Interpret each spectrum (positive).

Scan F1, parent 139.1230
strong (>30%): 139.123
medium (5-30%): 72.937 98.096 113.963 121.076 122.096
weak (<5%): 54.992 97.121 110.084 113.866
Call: The ion is C8H15N2+. Observed at 586 s.
Peak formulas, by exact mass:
- m/z 98.096 C6H12N+
- m/z 122.096 C8H12N+
- m/z 139.123 C8H15N2+ precursor

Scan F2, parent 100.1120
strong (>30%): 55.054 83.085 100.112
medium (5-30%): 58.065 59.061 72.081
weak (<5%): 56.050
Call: The ion is C6H14N+. Likely class: Organonitrogen compounds. May be an in-source fragment. Observed at 579 s.
Peak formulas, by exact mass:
- m/z 55.054 C4H7+
- m/z 58.065 C3H8N+
- m/z 72.081 C4H10N+
- m/z 83.085 C6H11+
- m/z 100.112 C6H14N+ precursor

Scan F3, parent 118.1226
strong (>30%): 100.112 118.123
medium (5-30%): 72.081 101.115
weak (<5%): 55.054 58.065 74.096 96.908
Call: Likely formula C6H15NO ([M+H]+, ion C6H16NO+). Observed at 588 s.
Structure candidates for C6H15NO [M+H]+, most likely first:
- N,N-Diethylethanolamine, CCN(CC)CCO 38%
- 3-(ethylamino)butan-2-ol, CCNC(C)C(C)O 7%
- something else 55%
Peak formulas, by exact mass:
- m/z 55.054 C4H7+
- m/z 58.065 C3H8N+
- m/z 72.081 C4H10N+
- m/z 74.096 C4H12N+
- m/z 100.112 C6H14N+
- m/z 118.123 C6H16NO+ precursor

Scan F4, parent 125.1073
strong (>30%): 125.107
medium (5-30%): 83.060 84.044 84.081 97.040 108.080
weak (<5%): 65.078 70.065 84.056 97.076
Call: The ion is C7H13N2+. Observed at 588 s.
Peak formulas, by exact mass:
- m/z 70.065 C4H8N+
- m/z 83.060 C4H7N2+
- m/z 84.081 C5H10N+
- m/z 97.076 C5H9N2+
- m/z 108.080 C7H10N+
- m/z 125.107 C7H13N2+ precursor

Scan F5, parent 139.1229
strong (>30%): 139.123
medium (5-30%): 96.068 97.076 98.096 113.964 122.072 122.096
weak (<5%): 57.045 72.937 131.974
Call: The ion is C8H15N2+. Observed at 578 s.
Peak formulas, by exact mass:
- m/z 57.045 C2H5N2+
- m/z 97.076 C5H9N2+
- m/z 98.096 C6H12N+
- m/z 122.096 C8H12N+
- m/z 139.123 C8H15N2+ precursor

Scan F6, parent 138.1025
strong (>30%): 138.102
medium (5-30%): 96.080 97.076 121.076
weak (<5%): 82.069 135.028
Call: The ion is C7H12N3+. Observed at 580 s.
Peak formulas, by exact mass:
- m/z 96.080 C6H10N+
- m/z 97.076 C5H9N2+
- m/z 121.076 C7H9N2+
- m/z 138.102 C7H12N3+ precursor

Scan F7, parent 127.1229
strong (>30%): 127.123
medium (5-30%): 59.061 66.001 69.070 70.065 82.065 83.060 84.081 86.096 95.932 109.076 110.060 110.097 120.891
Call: The ion is C7H15N2+. Observed at 585 s.
Peak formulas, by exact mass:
- m/z 59.061 C2H7N2+
- m/z 69.070 C5H9+
- m/z 70.065 C4H8N+
- m/z 82.065 C5H8N+
- m/z 83.060 C4H7N2+
- m/z 84.081 C5H10N+
- m/z 86.096 C5H12N+
- m/z 110.097 C7H12N+
- m/z 127.123 C7H15N2+ precursor

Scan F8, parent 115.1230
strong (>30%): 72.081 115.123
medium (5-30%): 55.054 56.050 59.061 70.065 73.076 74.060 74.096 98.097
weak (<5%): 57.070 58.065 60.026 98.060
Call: Likely formula C6H14N2 ([M+H]+, ion C6H15N2+). Observed at 585 s.
Peak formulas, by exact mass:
- m/z 55.054 C4H7+
- m/z 56.050 C3H6N+
- m/z 58.065 C3H8N+
- m/z 59.061 C2H7N2+
- m/z 70.065 C4H8N+
- m/z 72.081 C4H10N+
- m/z 73.076 C3H9N2+
- m/z 74.096 C4H12N+
- m/z 98.097 C6H12N+
- m/z 115.123 C6H15N2+ precursor

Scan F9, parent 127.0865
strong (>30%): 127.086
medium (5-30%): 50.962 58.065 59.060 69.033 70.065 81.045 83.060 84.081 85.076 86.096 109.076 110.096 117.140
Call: The ion is C6H11N2O+. Observed at 586 s.
Peak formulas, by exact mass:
- m/z 58.065 C3H8N+
- m/z 59.060 C2H7N2+
- m/z 69.033 C4H5O+
- m/z 70.065 C4H8N+
- m/z 81.045 C4H5N2+
- m/z 83.060 C4H7N2+
- m/z 84.081 C5H10N+
- m/z 85.076 C4H9N2+
- m/z 109.076 C6H9N2+
- m/z 127.086 C6H11N2O+ precursor

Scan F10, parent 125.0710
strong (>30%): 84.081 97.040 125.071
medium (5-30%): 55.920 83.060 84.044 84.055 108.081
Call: The ion is C6H9N2O+. Observed at 580 s.
Peak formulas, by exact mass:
- m/z 83.060 C4H7N2+
- m/z 84.044 C4H6NO+
- m/z 97.040 C4H5N2O+
- m/z 125.071 C6H9N2O+ precursor

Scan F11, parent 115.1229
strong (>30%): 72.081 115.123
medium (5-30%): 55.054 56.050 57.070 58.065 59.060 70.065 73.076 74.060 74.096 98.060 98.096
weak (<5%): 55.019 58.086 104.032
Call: The ion is C6H15N2+. Observed at 582 s.
Peak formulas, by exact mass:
- m/z 55.054 C4H7+
- m/z 56.050 C3H6N+
- m/z 57.070 C4H9+
- m/z 58.065 C3H8N+
- m/z 59.060 C2H7N2+
- m/z 70.065 C4H8N+
- m/z 72.081 C4H10N+
- m/z 73.076 C3H9N2+
- m/z 74.096 C4H12N+
- m/z 98.096 C6H12N+
- m/z 115.123 C6H15N2+ precursor

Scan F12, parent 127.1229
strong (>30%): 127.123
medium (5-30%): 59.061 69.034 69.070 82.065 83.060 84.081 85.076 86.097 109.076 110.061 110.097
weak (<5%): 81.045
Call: The ion is C7H15N2+. Observed at 581 s.
Peak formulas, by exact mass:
- m/z 59.061 C2H7N2+
- m/z 69.070 C5H9+
- m/z 82.065 C5H8N+
- m/z 83.060 C4H7N2+
- m/z 84.081 C5H10N+
- m/z 85.076 C4H9N2+
- m/z 86.097 C5H12N+
- m/z 110.097 C7H12N+
- m/z 127.123 C7H15N2+ precursor

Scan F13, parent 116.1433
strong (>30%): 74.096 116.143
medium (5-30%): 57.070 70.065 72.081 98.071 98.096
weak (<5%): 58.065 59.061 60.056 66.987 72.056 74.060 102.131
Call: Likely formula C7H17N ([M+H]+, ion C7H18N+). Likely class: Organonitrogen compounds. Observed at 581 s.
Structure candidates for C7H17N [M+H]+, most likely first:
- N,N-diethylpropan-2-amine, CCN(CC)C(C)C 10%
- CCCN(CC)CC 6%
- something else 84%
Peak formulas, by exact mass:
- m/z 57.070 C4H9+
- m/z 58.065 C3H8N+
- m/z 72.081 C4H10N+
- m/z 74.096 C4H12N+
- m/z 116.143 C7H18N+ precursor

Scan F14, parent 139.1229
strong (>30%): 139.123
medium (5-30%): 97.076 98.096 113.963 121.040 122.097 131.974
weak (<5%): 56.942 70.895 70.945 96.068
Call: The ion is C8H15N2+. Observed at 582 s.
Peak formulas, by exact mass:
- m/z 97.076 C5H9N2+
- m/z 98.096 C6H12N+
- m/z 122.097 C8H12N+
- m/z 139.123 C8H15N2+ precursor

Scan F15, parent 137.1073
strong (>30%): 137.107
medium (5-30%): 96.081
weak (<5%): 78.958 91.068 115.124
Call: The ion is C8H13N2+. Observed at 578 s.
Peak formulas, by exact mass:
- m/z 96.081 C6H10N+
- m/z 137.107 C8H13N2+ precursor

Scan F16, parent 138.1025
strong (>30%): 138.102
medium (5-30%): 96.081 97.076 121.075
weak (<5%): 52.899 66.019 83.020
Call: The ion is C7H12N3+. Observed at 588 s.
Peak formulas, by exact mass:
- m/z 96.081 C6H10N+
- m/z 97.076 C5H9N2+
- m/z 121.075 C7H9N2+
- m/z 138.102 C7H12N3+ precursor

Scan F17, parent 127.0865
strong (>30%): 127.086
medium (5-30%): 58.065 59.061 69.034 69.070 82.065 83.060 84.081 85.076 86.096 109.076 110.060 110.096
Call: The ion is C6H11N2O+. Observed at 582 s.
Peak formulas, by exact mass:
- m/z 58.065 C3H8N+
- m/z 59.061 C2H7N2+
- m/z 69.034 C4H5O+
- m/z 69.070 C5H9+
- m/z 82.065 C5H8N+
- m/z 83.060 C4H7N2+
- m/z 84.081 C5H10N+
- m/z 85.076 C4H9N2+
- m/z 109.076 C6H9N2+
- m/z 110.060 C6H8NO+
- m/z 127.086 C6H11N2O+ precursor

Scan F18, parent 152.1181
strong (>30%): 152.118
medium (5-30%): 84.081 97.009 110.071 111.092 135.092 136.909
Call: The ion is C8H14N3+. Observed at 583 s.
Peak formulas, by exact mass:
- m/z 84.081 C5H10N+
- m/z 110.071 C5H8N3+
- m/z 111.092 C6H11N2+
- m/z 135.092 C8H11N2+
- m/z 152.118 C8H14N3+ precursor

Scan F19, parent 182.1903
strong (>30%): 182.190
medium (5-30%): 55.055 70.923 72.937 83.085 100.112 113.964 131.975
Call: The ion is C12H24N+. Likely class: Organonitrogen compounds. Observed at 583 s.
Peak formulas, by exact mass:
- m/z 55.055 C4H7+
- m/z 83.085 C6H11+
- m/z 100.112 C6H14N+
- m/z 182.190 C12H24N+ precursor

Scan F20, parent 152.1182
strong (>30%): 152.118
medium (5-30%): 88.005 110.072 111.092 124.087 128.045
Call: The ion is C8H14N3+. Observed at 579 s.
Peak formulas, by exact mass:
- m/z 110.072 C5H8N3+
- m/z 111.092 C6H11N2+
- m/z 124.087 C6H10N3+
- m/z 152.118 C8H14N3+ precursor

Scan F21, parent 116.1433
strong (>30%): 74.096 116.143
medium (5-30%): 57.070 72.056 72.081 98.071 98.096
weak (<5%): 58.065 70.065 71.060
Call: Likely formula C7H17N ([M+H]+, ion C7H18N+). Likely class: Organonitrogen compounds. Observed at 584 s.
Structure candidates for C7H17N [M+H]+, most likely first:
- N,N-diethylpropan-2-amine, CCN(CC)C(C)C 10%
- CCCN(CC)CC 6%
- something else 84%
Peak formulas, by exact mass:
- m/z 57.070 C4H9+
- m/z 58.065 C3H8N+
- m/z 72.081 C4H10N+
- m/z 74.096 C4H12N+
- m/z 116.143 C7H18N+ precursor

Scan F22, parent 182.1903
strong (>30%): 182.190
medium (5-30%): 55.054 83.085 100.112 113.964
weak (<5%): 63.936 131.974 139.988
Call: The ion is C12H24N+. Likely class: Organonitrogen compounds. Observed at 587 s.
Peak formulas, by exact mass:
- m/z 55.054 C4H7+
- m/z 83.085 C6H11+
- m/z 100.112 C6H14N+
- m/z 182.190 C12H24N+ precursor

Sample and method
Source: Mus musculus
Instrument: Q Exactive
Genotype: Baat knockout
Extract: 70% methanol
Material: kidney
Dataset: BAAT knockout mouse metabolome
Keywords: Mouse, bile acid, BAAT
